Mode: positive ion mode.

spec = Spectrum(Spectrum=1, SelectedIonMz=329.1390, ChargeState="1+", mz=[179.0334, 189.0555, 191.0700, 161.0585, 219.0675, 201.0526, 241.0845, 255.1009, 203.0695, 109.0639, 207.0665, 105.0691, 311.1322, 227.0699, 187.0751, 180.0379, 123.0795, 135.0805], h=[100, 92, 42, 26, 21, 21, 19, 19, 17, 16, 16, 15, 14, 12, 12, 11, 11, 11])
Ion formula C19H21O5+; adduct and structure open. (p = 0.99). Eluted at 229 s.
Fragment ions: 105.0691 = C8H9+; 109.0639 = C7H9O+; 135.0805 = C9H11O+; 161.0585 = C10H9O2+; 179.0334 = C9H7O4+; 187.0751 = C12H11O2+; 191.0700 = C11H11O3+; 203.0695 = C12H11O3+; 227.0699 = C14H11O3+; 241.0845 = C15H13O3+; 255.1009 = C16H15O3+

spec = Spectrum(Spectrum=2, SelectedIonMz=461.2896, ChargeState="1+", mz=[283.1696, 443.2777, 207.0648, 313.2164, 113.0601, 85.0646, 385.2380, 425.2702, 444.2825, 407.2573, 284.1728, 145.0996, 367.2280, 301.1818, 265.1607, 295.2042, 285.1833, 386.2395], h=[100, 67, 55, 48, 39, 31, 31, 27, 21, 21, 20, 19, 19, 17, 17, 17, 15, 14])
Ion formula C27H41O6+; adduct and structure open. (p = 1.00). Eluted at 234 s.
Fragment ions: 85.0646 = C5H9O+; 113.0601 = C6H9O2+; 207.0648 = C11H11O4+; 283.1696 = C19H23O2+; 285.1833 = C19H25O2+; 295.2042 = C21H27O+; 313.2164 = C21H29O2+; 385.2380 = C24H33O4+; 407.2573 = C27H35O3+; 443.2777 = C27H39O5+

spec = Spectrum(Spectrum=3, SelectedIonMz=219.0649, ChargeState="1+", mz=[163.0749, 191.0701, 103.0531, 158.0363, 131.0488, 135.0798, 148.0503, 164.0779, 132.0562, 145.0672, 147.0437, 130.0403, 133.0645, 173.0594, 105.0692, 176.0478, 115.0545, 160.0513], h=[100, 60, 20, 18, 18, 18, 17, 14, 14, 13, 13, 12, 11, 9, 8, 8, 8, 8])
Ion formula C12H11O4+; adduct and structure open. (p = 0.99). Eluted at 238 s.
Fragment ions: 103.0531 = C8H7+; 105.0692 = C8H9+; 115.0545 = C9H7+; 130.0403 = C9H6O+•; 131.0488 = C9H7O+; 132.0562 = C9H8O+•; 133.0645 = C9H9O+; 135.0798 = C9H11O+; 147.0437 = C9H7O2+; 158.0363 = C10H6O2+•; 163.0749 = C10H11O2+; 173.0594 = C11H9O2+; 191.0701 = C11H11O3+

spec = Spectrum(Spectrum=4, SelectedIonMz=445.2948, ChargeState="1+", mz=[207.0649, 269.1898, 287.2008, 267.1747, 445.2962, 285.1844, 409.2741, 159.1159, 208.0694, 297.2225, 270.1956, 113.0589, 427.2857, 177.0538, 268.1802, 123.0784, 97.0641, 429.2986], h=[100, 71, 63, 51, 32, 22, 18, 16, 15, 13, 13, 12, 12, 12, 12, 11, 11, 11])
Tentative composition C27H41O5+. (p = 0.76). Eluted at 245 s.
Fragment ions: 97.0641 = C6H9O+; 113.0589 = C6H9O2+; 159.1159 = C12H15+; 177.0538 = C10H9O3+; 207.0649 = C11H11O4+; 267.1747 = C19H23O+; 269.1898 = C19H25O+; 285.1844 = C19H25O2+; 287.2008 = C19H27O2+; 409.2741 = C27H37O3+; 445.2962 = precursor

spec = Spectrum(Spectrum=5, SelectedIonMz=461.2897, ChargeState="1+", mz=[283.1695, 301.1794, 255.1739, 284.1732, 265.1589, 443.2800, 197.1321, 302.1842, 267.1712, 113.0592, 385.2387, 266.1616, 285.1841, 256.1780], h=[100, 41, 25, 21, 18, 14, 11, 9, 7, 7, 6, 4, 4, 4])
Ion formula C27H41O6+; adduct and structure open. (p = 0.98). Eluted at 246 s.
Fragment ions: 113.0592 = C6H9O2+; 197.1321 = C15H17+; 255.1739 = C18H23O+; 283.1695 = C19H23O2+; 285.1841 = C19H25O2+; 301.1794 = C19H25O3+; 443.2800 = C27H39O5+

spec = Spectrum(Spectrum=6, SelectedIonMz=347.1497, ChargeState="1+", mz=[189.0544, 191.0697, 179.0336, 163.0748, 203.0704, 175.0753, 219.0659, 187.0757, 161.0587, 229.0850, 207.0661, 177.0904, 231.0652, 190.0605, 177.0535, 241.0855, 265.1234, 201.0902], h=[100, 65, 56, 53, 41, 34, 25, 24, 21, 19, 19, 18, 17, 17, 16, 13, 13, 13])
Ion formula C19H23O6+; adduct and structure open. (p = 1.00). Eluted at 246 s.
Fragment ions: 161.0587 = C10H9O2+; 163.0748 = C10H11O2+; 175.0753 = C11H11O2+; 177.0535 = C10H9O3+; 177.0904 = C11H13O2+; 179.0336 = C9H7O4+; 187.0757 = C12H11O2+; 189.0544 = C11H9O3+; 191.0697 = C11H11O3+; 201.0902 = C13H13O2+; 203.0704 = C12H11O3+; 229.0850 = C14H13O3+; 231.0652 = C13H11O4+; 241.0855 = C15H13O3+

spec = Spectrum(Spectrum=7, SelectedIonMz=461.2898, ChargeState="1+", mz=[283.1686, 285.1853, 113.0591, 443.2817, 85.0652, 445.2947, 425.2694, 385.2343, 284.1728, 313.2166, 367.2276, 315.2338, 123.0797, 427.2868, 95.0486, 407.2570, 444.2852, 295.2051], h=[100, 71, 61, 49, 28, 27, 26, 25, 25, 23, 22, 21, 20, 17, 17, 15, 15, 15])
Ion formula C27H41O6+; adduct and structure open. (p = 1.00). Eluted at 251 s.
Fragment ions: 85.0652 = C5H9O+; 95.0486 = C6H7O+; 113.0591 = C6H9O2+; 283.1686 = C19H23O2+; 285.1853 = C19H25O2+; 295.2051 = C21H27O+; 313.2166 = C21H29O2+; 385.2343 = C24H33O4+; 407.2570 = C27H35O3+; 425.2694 = C27H37O4+

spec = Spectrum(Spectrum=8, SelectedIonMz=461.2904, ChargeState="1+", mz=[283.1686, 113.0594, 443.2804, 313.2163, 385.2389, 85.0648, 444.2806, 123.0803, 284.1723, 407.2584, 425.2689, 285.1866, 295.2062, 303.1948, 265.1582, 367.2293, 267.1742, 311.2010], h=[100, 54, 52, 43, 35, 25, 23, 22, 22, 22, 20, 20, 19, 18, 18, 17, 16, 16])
Ion formula C27H41O6+; adduct and structure open. (p = 1.00). Eluted at 252 s.
Fragment ions: 85.0648 = C5H9O+; 113.0594 = C6H9O2+; 267.1742 = C19H23O+; 283.1686 = C19H23O2+; 295.2062 = C21H27O+; 303.1948 = C19H27O3+; 311.2010 = C21H27O2+; 313.2163 = C21H29O2+; 407.2584 = C27H35O3+; 425.2689 = C27H37O4+

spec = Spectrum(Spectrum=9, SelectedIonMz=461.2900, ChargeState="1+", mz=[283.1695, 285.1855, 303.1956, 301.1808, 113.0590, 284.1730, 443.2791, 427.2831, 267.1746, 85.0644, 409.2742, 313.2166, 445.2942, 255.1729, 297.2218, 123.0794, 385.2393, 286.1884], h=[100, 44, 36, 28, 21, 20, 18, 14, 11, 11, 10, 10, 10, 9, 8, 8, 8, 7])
Ion formula C27H41O6+; adduct and structure open. (p = 1.00). Eluted at 254 s.
Fragment ions: 85.0644 = C5H9O+; 113.0590 = C6H9O2+; 255.1729 = C18H23O+; 267.1746 = C19H23O+; 283.1695 = C19H23O2+; 297.2218 = C21H29O+; 303.1956 = C19H27O3+; 313.2166 = C21H29O2+; 443.2791 = C27H39O5+

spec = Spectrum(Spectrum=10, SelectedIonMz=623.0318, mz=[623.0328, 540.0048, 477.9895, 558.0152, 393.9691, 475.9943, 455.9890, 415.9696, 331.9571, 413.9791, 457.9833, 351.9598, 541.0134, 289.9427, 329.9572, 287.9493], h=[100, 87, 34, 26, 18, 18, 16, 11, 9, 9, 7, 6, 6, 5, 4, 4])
No confident match or formula. Eluted at 256 s.

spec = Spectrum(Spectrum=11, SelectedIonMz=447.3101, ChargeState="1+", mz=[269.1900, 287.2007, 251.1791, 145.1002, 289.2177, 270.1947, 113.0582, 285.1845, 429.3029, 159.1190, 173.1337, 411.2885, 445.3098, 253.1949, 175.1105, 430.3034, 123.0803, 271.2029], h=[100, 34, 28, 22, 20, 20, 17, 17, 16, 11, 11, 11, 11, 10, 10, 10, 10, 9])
Ion formula C27H43O5+; adduct and structure open. (p = 0.99). Eluted at 257 s.
Fragment ions: 145.1002 = C11H13+; 175.1105 = C12H15O+; 253.1949 = C19H25+; 269.1900 = C19H25O+; 285.1845 = C19H25O2+; 287.2007 = C19H27O2+; 411.2885 = C27H39O3+

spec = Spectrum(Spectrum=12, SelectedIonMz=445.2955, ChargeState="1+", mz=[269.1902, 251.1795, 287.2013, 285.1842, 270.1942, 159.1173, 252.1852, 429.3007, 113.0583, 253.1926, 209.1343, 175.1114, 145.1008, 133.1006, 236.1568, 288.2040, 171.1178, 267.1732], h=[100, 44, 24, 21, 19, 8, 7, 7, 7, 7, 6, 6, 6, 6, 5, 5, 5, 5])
Ion formula C27H41O5+; adduct and structure open. Likely class: Steroids and steroid derivatives. (p = 0.94). Eluted at 260 s.
Fragment ions: 133.1006 = C10H13+; 145.1008 = C11H13+; 159.1173 = C12H15+; 175.1114 = C12H15O+; 251.1795 = C19H23+; 267.1732 = C19H23O+; 269.1902 = C19H25O+; 285.1842 = C19H25O2+

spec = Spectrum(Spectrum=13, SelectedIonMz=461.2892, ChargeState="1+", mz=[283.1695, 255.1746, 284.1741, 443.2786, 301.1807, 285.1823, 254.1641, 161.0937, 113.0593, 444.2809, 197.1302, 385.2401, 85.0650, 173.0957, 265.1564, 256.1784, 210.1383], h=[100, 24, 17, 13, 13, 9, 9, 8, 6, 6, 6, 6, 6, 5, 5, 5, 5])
Ion formula C27H41O6+; adduct and structure open. (p = 0.98). Eluted at 261 s.
Fragment ions: 85.0650 = C5H9O+; 113.0593 = C6H9O2+; 173.0957 = C12H13O+; 255.1746 = C18H23O+; 283.1695 = C19H23O2+; 443.2786 = C27H39O5+

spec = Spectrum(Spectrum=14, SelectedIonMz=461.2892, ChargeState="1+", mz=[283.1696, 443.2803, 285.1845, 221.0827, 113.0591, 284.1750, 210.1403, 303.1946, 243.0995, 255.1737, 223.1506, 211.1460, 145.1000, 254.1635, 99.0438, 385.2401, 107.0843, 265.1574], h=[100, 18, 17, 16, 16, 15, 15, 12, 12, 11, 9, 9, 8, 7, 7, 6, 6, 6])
Ion formula C27H41O6+; adduct and structure open. (p = 0.98). Eluted at 262 s.
Fragment ions: 99.0438 = C5H7O2+; 107.0843 = C8H11+; 113.0591 = C6H9O2+; 145.1000 = C11H13+; 210.1403 = C16H18+•; 255.1737 = C18H23O+; 283.1696 = C19H23O2+; 285.1845 = C19H25O2+; 303.1946 = C19H27O3+

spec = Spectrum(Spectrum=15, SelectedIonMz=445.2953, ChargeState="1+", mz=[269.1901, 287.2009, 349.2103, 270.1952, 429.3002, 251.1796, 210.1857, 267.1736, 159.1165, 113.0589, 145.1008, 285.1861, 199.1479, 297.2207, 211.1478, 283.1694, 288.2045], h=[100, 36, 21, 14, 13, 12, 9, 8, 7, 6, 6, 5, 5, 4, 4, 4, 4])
Ion formula C27H41O5+; adduct and structure open. (p = 0.94). Eluted at 268 s.
Fragment ions: 113.0589 = C6H9O2+; 145.1008 = C11H13+; 159.1165 = C12H15+; 199.1479 = C15H19+; 211.1478 = C16H19+; 251.1796 = C19H23+; 267.1736 = C19H23O+; 269.1901 = C19H25O+; 283.1694 = C19H23O2+; 287.2009 = C19H27O2+; 297.2207 = C21H29O+

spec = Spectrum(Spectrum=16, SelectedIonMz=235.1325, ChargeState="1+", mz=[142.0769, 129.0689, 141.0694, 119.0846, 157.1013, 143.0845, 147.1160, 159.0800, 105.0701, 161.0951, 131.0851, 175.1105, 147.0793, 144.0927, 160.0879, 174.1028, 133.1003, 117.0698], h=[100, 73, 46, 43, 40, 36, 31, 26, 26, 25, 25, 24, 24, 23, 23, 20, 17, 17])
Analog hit: Aerugidiol | CC1=CC(=O)C(=C(C)C)CC2C(C)(O)CCC12O | [M+H-H2O]+ | delta +1.9793 | +O -CH2. That gives C14H19O3+. Treat the relationship as a lead only. Eluted at 270 s.
Fragment ions: 105.0701 = C8H9+; 117.0698 = C9H9+; 119.0846 = C9H11+; 129.0689 = C10H9+; 131.0851 = C10H11+; 133.1003 = C10H13+; 141.0694 = C11H9+; 142.0769 = C11H10+•; 143.0845 = C11H11+; 144.0927 = C11H12+•; 147.0793 = C10H11O+; 147.1160 = C11H15+; 157.1013 = C12H13+; 159.0800 = C11H11O+; 160.0879 = C11H12O+•; 161.0951 = C11H13O+; 175.1105 = C12H15O+

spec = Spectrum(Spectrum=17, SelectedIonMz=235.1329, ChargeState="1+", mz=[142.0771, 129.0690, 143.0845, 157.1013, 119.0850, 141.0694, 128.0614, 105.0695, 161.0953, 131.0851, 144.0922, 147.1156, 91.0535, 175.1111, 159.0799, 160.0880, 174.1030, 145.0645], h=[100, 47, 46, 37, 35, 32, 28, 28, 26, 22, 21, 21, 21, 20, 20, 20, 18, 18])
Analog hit: Aerugidiol | CC1=CC(=O)C(=C(C)C)CC2C(C)(O)CCC12O | [M+H-H2O]+ | delta +1.9793 | +O -CH2. Ion formula C14H19O3+. The scaffold is a hypothesis. Eluted at 277 s.
Fragment ions: 91.0535 = C7H7+; 105.0695 = C8H9+; 119.0850 = C9H11+; 128.0614 = C10H8+•; 129.0690 = C10H9+; 131.0851 = C10H11+; 141.0694 = C11H9+; 142.0771 = C11H10+•; 143.0845 = C11H11+; 144.0922 = C11H12+•; 145.0645 = C10H9O+; 147.1156 = C11H15+; 157.1013 = C12H13+; 159.0799 = C11H11O+; 160.0880 = C11H12O+•; 161.0953 = C11H13O+; 175.1111 = C12H15O+

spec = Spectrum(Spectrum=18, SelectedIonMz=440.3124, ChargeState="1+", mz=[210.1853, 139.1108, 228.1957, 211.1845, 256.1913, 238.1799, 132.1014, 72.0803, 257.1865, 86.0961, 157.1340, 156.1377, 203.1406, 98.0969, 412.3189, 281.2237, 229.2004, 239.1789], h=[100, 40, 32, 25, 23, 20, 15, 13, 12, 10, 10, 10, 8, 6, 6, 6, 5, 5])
Likely formula C23H41N3O5 ([M+H]+, ion C23H42N3O5+). (p = 0.99). Eluted at 279 s.
Candidates for C23H41N3O5 [M+H]+, with the chance of each: Beauveriolide VI, CCCCC(C)C1CC(=O)NC(C(C)C)C(=O)NC(C)C(=O)NC(CC(C)C)C(=O)O1, p=19%; Beauveriolide V, CCCCC(C)C1CC(=O)NC(C(C)C)C(=O)NC(C)C(=O)NC(C(C)CC)C(=O)O1, p=13%; none of these, p=68%
Fragment ions: 72.0803 = C4H10N+; 86.0961 = C5H12N+; 98.0969 = C6H12N+; 132.1014 = C6H14NO2+; 139.1108 = C9H15O+; 156.1377 = C9H18NO+; 157.1340 = C8H17N2O+; 210.1853 = C13H24NO+; 228.1957 = C13H26NO2+; 238.1799 = C14H24NO2+; 239.1789 = C18H23+; 256.1913 = C14H26NO3+; 257.1865 = C13H25N2O3+

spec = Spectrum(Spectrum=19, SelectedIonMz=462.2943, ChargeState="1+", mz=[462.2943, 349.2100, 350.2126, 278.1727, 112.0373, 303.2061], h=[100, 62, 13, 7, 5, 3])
Likely formula C23H41N3O5 ([M+Na]+, ion C23H41N3NaO5+). (p = 0.95). Eluted at 281 s.
Fragment ions: 112.0373 = C3H7NNaO2+; 462.2943 = precursor

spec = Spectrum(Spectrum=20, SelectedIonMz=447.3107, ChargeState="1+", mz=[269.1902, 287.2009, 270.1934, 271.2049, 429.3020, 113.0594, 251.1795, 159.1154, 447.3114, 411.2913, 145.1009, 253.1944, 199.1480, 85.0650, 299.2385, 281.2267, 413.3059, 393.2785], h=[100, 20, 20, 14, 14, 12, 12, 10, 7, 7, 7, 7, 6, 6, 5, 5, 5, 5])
Ion formula C27H43O5+; adduct and structure open. (p = 0.99). Eluted at 290 s.
Fragment ions: 85.0650 = C5H9O+; 113.0594 = C6H9O2+; 145.1009 = C11H13+; 159.1154 = C12H15+; 199.1480 = C15H19+; 253.1944 = C19H25+; 269.1902 = C19H25O+; 271.2049 = C19H27O+; 281.2267 = C21H29+; 287.2009 = C19H27O2+; 393.2785 = C27H37O2+; 447.3114 = precursor

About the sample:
Organism: Engyodontium album
MS platform: impact HD
Preparation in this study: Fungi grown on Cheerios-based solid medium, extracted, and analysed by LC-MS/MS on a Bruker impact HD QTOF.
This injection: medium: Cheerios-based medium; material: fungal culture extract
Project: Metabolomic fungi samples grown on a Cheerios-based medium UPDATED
